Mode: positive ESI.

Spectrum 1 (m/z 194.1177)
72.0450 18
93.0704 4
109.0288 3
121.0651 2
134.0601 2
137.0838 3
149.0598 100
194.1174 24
C11H16NO2+; most likely C11H15NO2 as [M+H]+. No structure assigned. Retention 5.8 min.
Assigned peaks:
  72.0450: C3H6NO+ (C8H10O lost)
  149.0598: C9H9O2+ (C2H7N lost)
  194.1174: C11H16NO2+ (precursor)

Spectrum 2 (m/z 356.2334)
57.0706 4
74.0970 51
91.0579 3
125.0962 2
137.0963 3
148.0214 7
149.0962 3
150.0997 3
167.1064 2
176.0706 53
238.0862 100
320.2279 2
No annotation. Retention 5.9 min.

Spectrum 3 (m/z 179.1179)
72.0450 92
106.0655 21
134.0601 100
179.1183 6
Composition C10H15N2O+; not identified further. Class: Benzene and substituted derivatives. Retention 5.9 min.
Assigned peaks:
  72.0450: C3H6NO+ (C7H9N lost)
  106.0655: C7H8N+ (C3H7NO lost)
  134.0601: C8H8NO+ (C2H7N lost)
  179.1183: C10H15N2O+ (precursor)

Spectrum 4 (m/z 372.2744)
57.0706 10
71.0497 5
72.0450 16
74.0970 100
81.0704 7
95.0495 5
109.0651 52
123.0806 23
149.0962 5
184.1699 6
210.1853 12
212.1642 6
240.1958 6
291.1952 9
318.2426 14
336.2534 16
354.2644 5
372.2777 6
C20H38NO5+; most likely C20H37NO5 as [M+H]+. No structure assigned. Retention 5.9 min.
Assigned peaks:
  57.0706: C4H9+
  71.0497: C4H7O+
  72.0450: C3H6NO+
  74.0970: C4H12N+
  81.0704: C6H9+
  95.0495: C6H7O+
  109.0651: C7H9O+
  123.0806: C8H11O+
  149.0962: C10H13O+
  184.1699: C11H22NO+ (C9H16O4 lost)
  210.1853: C13H24NO+ (C7H14O4 lost)
  212.1642: C12H22NO2+ (C8H16O3 lost)
  240.1958: C14H26NO2+ (C6H12O3 lost)
  336.2534: C20H34NO3+ (2 H2O lost)
  354.2644: C20H36NO4+ (H2O lost)
  372.2777: C20H38NO5+ (precursor)

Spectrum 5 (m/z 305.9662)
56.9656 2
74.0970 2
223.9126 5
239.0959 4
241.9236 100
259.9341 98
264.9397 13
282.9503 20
No confident match or formula. Retention 6.0 min.

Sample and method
Mass spectrometer: Q Exactive HF
Preparation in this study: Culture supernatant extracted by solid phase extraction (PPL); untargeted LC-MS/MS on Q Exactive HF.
Material: culture supernatant
Extract: solid phase extraction (PPL)
Title: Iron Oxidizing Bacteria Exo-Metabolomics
